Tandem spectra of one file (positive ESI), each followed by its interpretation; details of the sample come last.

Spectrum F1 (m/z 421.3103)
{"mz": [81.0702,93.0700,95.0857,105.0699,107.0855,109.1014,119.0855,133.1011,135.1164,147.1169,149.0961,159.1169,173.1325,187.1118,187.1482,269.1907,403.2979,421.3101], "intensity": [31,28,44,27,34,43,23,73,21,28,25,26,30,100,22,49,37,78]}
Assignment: Tentative composition C29H41O2+. (p = 0.75). Eluted at 7.7 min.
Peak formulas, by exact mass: 421.3101 = precursor; 269.1907 = C19H25O+; 187.1482 = C14H19+; 187.1118 = C13H15O+; 149.0961 = C10H13O+; 119.0855 = C9H11+; 109.1014 = C8H13+; 107.0855 = C8H11+; 105.0699 = C8H9+; 95.0857 = C7H11+; 93.0700 = C7H9+; 81.0702 = C6H9+

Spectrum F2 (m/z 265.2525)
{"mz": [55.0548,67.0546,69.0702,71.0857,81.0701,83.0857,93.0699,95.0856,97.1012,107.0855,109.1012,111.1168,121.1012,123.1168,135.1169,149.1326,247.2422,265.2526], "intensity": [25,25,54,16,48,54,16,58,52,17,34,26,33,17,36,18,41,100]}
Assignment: Composition C18H33O+; not identified further. Class: Fatty Acyls. (p = 1.00). Eluted at 7.9 min.
Peak formulas, by exact mass: 265.2526 = precursor; 247.2422 = C18H31+ loss of H2O; 149.1326 = C11H17+; 123.1168 = C9H15+; 111.1168 = C8H15+; 109.1012 = C8H13+; 107.0855 = C8H11+; 97.1012 = C7H13+; 95.0856 = C7H11+; 93.0699 = C7H9+; 83.0857 = C6H11+; 81.0701 = C6H9+; 71.0857 = C5H11+; 69.0702 = C5H9+; 67.0546 = C5H7+; 55.0548 = C4H7+

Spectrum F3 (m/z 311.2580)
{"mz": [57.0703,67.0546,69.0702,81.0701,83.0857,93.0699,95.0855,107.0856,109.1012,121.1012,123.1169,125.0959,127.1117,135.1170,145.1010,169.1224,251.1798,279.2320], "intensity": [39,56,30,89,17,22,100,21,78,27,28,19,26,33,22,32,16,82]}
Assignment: Composition C19H35O3+; not identified further. Class: Fatty Acyls. (p = 1.00). Eluted at 7.8 min.
Peak formulas, by exact mass: 279.2320 = C18H31O2+ loss of CH4O; 169.1224 = C10H17O2+; 127.1117 = C8H15O+; 125.0959 = C8H13O+; 123.1169 = C9H15+; 109.1012 = C8H13+; 107.0856 = C8H11+; 95.0855 = C7H11+; 93.0699 = C7H9+; 83.0857 = C6H11+; 81.0701 = C6H9+; 69.0702 = C5H9+; 67.0546 = C5H7+; 57.0703 = C4H9+

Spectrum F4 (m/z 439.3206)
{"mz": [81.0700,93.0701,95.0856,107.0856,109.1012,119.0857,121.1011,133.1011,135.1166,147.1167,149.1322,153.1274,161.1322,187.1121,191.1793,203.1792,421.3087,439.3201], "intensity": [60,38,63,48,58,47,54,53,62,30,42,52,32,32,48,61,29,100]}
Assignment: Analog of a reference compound (CC(=CCCC(C)C1CCC2(C)C3=CCC4C(C)(C)C(=O)CCC4(C)C3CCC12C)C(=O)O); mass difference -16.0313, -CH4. Formula C29H42O3, [M+H]+. The scaffold is a hypothesis. Eluted at 7.7 min.
Peak formulas, by exact mass: 439.3201 = precursor; 203.1792 = C15H23+; 161.1322 = C12H17+; 149.1322 = C11H17+; 119.0857 = C9H11+; 109.1012 = C8H13+; 107.0856 = C8H11+; 95.0856 = C7H11+; 93.0701 = C7H9+; 81.0700 = C6H9+

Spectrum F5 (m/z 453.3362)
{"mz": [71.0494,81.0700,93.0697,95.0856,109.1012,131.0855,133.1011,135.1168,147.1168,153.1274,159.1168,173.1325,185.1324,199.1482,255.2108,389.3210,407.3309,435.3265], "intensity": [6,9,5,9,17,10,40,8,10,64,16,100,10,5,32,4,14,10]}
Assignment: Composition C30H45O3+; not identified further. (p = 1.00). Eluted at 7.8 min.
Peak formulas, by exact mass: 435.3265 = C30H43O2+ loss of H2O; 407.3309 = C29H43O+ loss of CH2O2; 389.3210 = C29H41+ loss of CH2O2 + H2O; 255.2108 = C19H27+; 199.1482 = C15H19+; 185.1324 = C14H17+; 153.1274 = C10H17O+; 109.1012 = C8H13+; 95.0856 = C7H11+; 93.0697 = C7H9+; 81.0700 = C6H9+; 71.0494 = C4H7O+

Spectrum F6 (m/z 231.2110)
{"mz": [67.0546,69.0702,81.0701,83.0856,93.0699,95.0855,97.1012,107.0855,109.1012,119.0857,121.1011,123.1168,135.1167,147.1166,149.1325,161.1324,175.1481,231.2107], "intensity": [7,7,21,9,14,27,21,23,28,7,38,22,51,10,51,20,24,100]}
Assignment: Composition C17H27+; not identified further. (p = 1.00). Eluted at 7.7 min.
Peak formulas, by exact mass: 231.2107 = precursor; 175.1481 = C13H19+ loss of C4H8; 161.1324 = C12H17+ loss of C5H10; 149.1325 = C11H17+ loss of C6H10; 123.1168 = C9H15+; 119.0857 = C9H11+; 109.1012 = C8H13+; 107.0855 = C8H11+; 97.1012 = C7H13+; 95.0855 = C7H11+; 93.0699 = C7H9+; 83.0856 = C6H11+; 81.0701 = C6H9+; 69.0702 = C5H9+; 67.0546 = C5H7+

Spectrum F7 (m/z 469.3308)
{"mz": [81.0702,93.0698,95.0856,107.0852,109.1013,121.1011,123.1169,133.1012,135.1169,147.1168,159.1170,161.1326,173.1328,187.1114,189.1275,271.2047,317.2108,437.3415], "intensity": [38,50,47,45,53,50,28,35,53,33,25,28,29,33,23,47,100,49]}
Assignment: Likely formula C30H44O4 ([M+H]+, ion C30H45O4+). (p = 0.74). Eluted at 7.9 min.
Peak formulas, by exact mass: 317.2108 = C20H29O3+; 271.2047 = C19H27O+; 189.1275 = C13H17O+; 187.1114 = C13H15O+; 161.1326 = C12H17+; 123.1169 = C9H15+; 109.1013 = C8H13+; 107.0852 = C8H11+; 95.0856 = C7H11+; 93.0698 = C7H9+; 81.0702 = C6H9+

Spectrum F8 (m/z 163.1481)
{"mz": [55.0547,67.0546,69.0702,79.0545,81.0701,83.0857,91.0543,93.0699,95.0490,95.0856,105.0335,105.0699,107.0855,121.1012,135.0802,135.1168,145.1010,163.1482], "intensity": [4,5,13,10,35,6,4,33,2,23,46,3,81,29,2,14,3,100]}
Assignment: Composition C12H19+; not identified further. (p = 0.99). Eluted at 7.9 min.
Peak formulas, by exact mass: 163.1482 = precursor; 107.0855 = C8H11+ loss of C4H8; 105.0699 = C8H9+ loss of C4H10; 95.0856 = C7H11+ loss of C5H8; 93.0699 = C7H9+ loss of C5H10; 91.0543 = C7H7+ loss of C5H12; 83.0857 = C6H11+ loss of C6H8; 81.0701 = C6H9+ loss of C6H10; 79.0545 = C6H7+ loss of C6H12; 69.0702 = C5H9+ loss of C7H10; 67.0546 = C5H7+ loss of C7H12; 55.0547 = C4H7+

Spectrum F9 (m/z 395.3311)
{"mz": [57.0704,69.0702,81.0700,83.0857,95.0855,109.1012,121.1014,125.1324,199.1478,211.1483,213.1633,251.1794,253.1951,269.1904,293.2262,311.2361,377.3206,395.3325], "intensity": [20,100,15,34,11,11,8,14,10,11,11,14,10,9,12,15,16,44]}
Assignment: Likely formula C28H42O ([M+H]+, ion C28H43O+). Class: Steroids and steroid derivatives. (p = 0.76). Eluted at 7.6 min.
Candidates, with the chance of each: 22% CC(C)C(C)C=CC(C)C1CC=C2C3=C(CCC21C)C1(C)CCC(O)CC1=CC3 as [M+H]+; 14% Cerevisterol, CC(C)C(C)C=CC(C)C1CCC2C3=CC(O)C4(O)CC(O)CCC4(C)C3CCC21C as [M+H-2H2O]+; 64% none of these
Peak formulas, by exact mass: 395.3325 = precursor; 377.3206 = C28H41+ loss of H2O; 311.2361 = C22H31O+ loss of C6H12; 293.2262 = C22H29+; 269.1904 = C19H25O+; 253.1951 = C19H25+; 251.1794 = C19H23+; 213.1633 = C16H21+; 211.1483 = C16H19+; 199.1478 = C15H19+; 125.1324 = C9H17+; 109.1012 = C8H13+; 95.0855 = C7H11+; 83.0857 = C6H11+; 81.0700 = C6H9+; 69.0702 = C5H9+; 57.0704 = C4H9+

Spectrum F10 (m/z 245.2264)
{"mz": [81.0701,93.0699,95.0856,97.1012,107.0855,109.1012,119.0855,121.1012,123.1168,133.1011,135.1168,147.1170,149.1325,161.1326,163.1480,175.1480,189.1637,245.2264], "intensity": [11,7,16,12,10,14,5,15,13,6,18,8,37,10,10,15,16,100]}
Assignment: Composition C18H29+; not identified further. May be an in-source fragment. (p = 1.00). Eluted at 7.9 min.
Peak formulas, by exact mass: 245.2264 = precursor; 189.1637 = C14H21+ loss of C4H8; 175.1480 = C13H19+ loss of C5H10; 163.1480 = C12H19+ loss of C6H10; 161.1326 = C12H17+ loss of C6H12; 149.1325 = C11H17+ loss of C7H12; 123.1168 = C9H15+; 119.0855 = C9H11+; 109.1012 = C8H13+; 107.0855 = C8H11+; 97.1012 = C7H13+; 95.0856 = C7H11+; 93.0699 = C7H9+; 81.0701 = C6H9+

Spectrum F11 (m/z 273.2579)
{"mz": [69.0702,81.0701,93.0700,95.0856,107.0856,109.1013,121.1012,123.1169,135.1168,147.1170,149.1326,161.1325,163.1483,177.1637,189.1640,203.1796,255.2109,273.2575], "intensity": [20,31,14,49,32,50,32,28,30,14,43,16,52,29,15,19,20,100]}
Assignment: Composition C20H33+; not identified further. (p = 1.00). Eluted at 8.0 min.
Peak formulas, by exact mass: 273.2575 = precursor; 203.1796 = C15H23+ loss of C5H10; 189.1640 = C14H21+ loss of C6H12; 177.1637 = C13H21+ loss of C7H12; 163.1483 = C12H19+; 161.1325 = C12H17+; 149.1326 = C11H17+; 123.1169 = C9H15+; 109.1013 = C8H13+; 107.0856 = C8H11+; 95.0856 = C7H11+; 93.0700 = C7H9+; 81.0701 = C6H9+; 69.0702 = C5H9+

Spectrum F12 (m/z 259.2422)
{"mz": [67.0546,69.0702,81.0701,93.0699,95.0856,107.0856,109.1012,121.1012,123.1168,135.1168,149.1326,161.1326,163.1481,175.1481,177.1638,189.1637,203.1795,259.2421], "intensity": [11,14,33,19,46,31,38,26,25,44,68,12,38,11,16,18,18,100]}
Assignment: Composition C19H31+; not identified further. (p = 1.00). Eluted at 7.8 min.
Peak formulas, by exact mass: 259.2421 = precursor; 203.1795 = C15H23+ loss of C4H8; 189.1637 = C14H21+ loss of C5H10; 177.1638 = C13H21+ loss of C6H10; 175.1481 = C13H19+ loss of C6H12; 163.1481 = C12H19+ loss of C7H12; 161.1326 = C12H17+ loss of C7H14; 149.1326 = C11H17+; 123.1168 = C9H15+; 109.1012 = C8H13+; 107.0856 = C8H11+; 95.0856 = C7H11+; 93.0699 = C7H9+; 81.0701 = C6H9+; 69.0702 = C5H9+; 67.0546 = C5H7+

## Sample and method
Source given for the study: environmental samples
MS platform: Q Exactive
Preparation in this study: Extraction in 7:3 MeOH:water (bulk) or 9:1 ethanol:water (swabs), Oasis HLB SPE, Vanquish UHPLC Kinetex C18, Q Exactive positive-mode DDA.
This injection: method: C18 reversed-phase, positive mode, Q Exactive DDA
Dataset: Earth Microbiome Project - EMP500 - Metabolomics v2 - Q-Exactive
